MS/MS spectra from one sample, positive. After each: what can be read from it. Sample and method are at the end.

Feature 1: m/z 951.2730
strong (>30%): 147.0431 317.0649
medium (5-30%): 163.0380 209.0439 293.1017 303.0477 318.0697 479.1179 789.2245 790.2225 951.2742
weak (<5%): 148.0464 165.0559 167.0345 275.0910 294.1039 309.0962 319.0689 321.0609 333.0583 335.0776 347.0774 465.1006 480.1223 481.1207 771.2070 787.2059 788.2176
The ion is C43H51O24+. RT = 258 s.
Assigned peaks: m/z 147.0431 C9H7O2+; m/z 163.0380 C9H7O3+; m/z 209.0439 C10H9O5+; m/z 293.1017 C15H17O6+; m/z 303.0477 C15H11O7+; m/z 317.0649 C16H13O7+; m/z 335.0776 C16H15O8+; m/z 479.1179 C22H23O12+; m/z 789.2245 C37H41O19+; m/z 951.2742 C43H51O24+ precursor

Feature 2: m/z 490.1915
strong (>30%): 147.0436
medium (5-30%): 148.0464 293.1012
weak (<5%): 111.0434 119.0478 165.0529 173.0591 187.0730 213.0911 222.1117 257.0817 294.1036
Likely formula C21H28O12 ([M+NH4]+, ion C21H32NO12+). RT = 270 s.
Assigned peaks: m/z 119.0478 C8H7O+; m/z 147.0436 C9H7O2+; m/z 293.1012 C15H17O6+

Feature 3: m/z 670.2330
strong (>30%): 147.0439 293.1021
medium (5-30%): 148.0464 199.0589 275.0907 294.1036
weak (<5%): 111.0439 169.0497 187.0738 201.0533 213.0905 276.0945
Likely formula C30H36O16 ([M+NH4]+, ion C30H40NO16+). RT = 297 s.
Assigned peaks: m/z 147.0439 C9H7O2+; m/z 199.0589 C9H11O5+; m/z 275.0907 C15H15O5+; m/z 293.1021 C15H17O6+

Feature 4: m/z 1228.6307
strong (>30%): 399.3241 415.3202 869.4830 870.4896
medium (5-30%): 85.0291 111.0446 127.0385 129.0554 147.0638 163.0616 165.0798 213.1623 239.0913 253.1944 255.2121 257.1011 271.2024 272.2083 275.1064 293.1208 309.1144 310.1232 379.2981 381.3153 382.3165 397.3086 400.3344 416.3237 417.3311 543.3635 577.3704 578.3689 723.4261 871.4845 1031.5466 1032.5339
The ion is C57H98NO27+. Likely class: Steroids and steroid derivatives. RT = 324 s.
Assigned peaks: m/z 85.0291 C4H5O2+; m/z 111.0446 C6H7O2+; m/z 127.0385 C6H7O3+; m/z 129.0554 C6H9O3+; m/z 147.0638 C6H11O4+; m/z 213.1623 C16H21+; m/z 239.0913 C12H15O5+; m/z 253.1944 C19H25+; m/z 257.1011 C12H17O6+; m/z 275.1064 C19H15O2+; m/z 293.1208 C12H21O8+; m/z 309.1144 C22H15NO+•; m/z 310.1232 C22H16NO+; m/z 379.2981 C27H39O+; m/z 381.3153 C27H41O+; m/z 397.3086 C27H41O2+; m/z 399.3241 C27H43O2+; m/z 415.3202 C27H43O3+; m/z 723.4261 C39H63O12+; m/z 869.4830 C45H73O16+; m/z 870.4896 C37H76NO21+; m/z 871.4845 C41H75O19+

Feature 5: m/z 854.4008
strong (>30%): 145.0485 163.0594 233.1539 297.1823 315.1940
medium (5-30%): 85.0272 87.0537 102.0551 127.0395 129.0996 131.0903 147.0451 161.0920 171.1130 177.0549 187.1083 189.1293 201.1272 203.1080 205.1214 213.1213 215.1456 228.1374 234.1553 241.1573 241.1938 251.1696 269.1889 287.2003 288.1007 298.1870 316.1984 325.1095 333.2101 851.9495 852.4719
The ion is C38H64NO20+. RT = 329 s.
Assigned peaks: m/z 85.0272 C4H5O2+; m/z 127.0395 C6H7O3+; m/z 145.0485 C6H9O4+; m/z 163.0594 C6H11O5+; m/z 177.0549 C10H9O3+; m/z 201.1272 C14H17O+; m/z 205.1214 C13H17O2+; m/z 228.1374 C15H18NO+; m/z 233.1539 C15H21O2+; m/z 241.1573 C17H21O+; m/z 241.1938 C18H25+; m/z 269.1889 C19H25O+; m/z 287.2003 C19H27O2+; m/z 288.1007 C19H14NO2+; m/z 297.1823 C20H25O2+; m/z 315.1940 C20H27O3+; m/z 325.1095 C22H15NO2+•; m/z 333.2101 C23H27NO+•

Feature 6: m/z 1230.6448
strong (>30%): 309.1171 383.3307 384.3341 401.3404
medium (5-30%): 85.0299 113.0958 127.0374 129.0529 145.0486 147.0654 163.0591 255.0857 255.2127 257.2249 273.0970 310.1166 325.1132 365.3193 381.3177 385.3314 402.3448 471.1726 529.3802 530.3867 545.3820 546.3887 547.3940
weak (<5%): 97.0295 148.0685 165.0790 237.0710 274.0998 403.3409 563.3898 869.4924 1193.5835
Likely formula C57H96O27 ([M+NH4]+, ion C57H100NO27+). RT = 334 s.
Assigned peaks: m/z 113.0958 C7H13O+; m/z 145.0486 C6H9O4+; m/z 147.0654 C6H11O4+; m/z 163.0591 C6H11O5+; m/z 255.0857 C12H15O6+; m/z 257.2249 C19H29+; m/z 273.0970 C12H17O7+; m/z 309.1171 C12H21O9+; m/z 325.1132 C12H21O10+; m/z 365.3193 C27H41+; m/z 383.3307 C27H43O+; m/z 385.3314 C23H45O4+; m/z 401.3404 C27H45O2+; m/z 403.3409 C23H47O5+

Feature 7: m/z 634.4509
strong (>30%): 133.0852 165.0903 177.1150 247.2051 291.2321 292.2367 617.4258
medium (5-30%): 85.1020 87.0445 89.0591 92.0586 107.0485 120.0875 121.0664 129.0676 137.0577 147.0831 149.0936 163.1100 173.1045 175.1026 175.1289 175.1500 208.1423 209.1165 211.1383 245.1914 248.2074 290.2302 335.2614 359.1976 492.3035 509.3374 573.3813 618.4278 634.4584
The ion is C33H64NO10+. RT = 562 s.
Assigned peaks: m/z 85.1020 C6H13+; m/z 87.0445 C4H7O2+; m/z 89.0591 C4H9O2+; m/z 107.0485 C7H7O+; m/z 133.0852 C6H13O3+; m/z 165.0903 C10H13O2+; m/z 177.1150 C11H15NO+•; m/z 209.1165 C12H17O3+; m/z 247.2051 C17H27O+; m/z 290.2302 C15H32NO4+; m/z 291.2321 C19H31O2+; m/z 292.2367 C19H32O2+•; m/z 335.2614 C24H33N+•; m/z 573.3813 C30H55NO9+•; m/z 617.4258 C33H61O10+ loss of NH3; m/z 634.4584 C33H64NO10+ precursor

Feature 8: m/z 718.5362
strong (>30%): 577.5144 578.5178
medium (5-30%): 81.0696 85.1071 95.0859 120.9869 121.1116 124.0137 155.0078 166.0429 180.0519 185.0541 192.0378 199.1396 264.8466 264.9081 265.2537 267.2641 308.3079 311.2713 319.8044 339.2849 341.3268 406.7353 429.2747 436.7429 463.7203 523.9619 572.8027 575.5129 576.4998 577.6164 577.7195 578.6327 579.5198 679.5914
Lipid: PE 34:1 (C39H76NO8P, [M+H]+). RT = 706 s.
Assigned peaks: m/z 81.0696 C6H9+; m/z 95.0859 C7H11+; m/z 265.2537 C18H33O+; m/z 311.2713 C23H35+; m/z 429.2747 C23H42O5P+; m/z 575.5129 C34H72O4P+; m/z 576.4998 C36H66NO4+; m/z 577.5144 C37H69O4+

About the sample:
Species: Solanum tuberosum
MS platform: maXis Impact
Method: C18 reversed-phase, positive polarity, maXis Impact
Flesh color: Purple
Material: potato tuber
Treatment: Steamed
Strain: Purple Majesty
Dataset: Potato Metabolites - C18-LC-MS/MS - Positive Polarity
Tags: Potato metabolites
Accession: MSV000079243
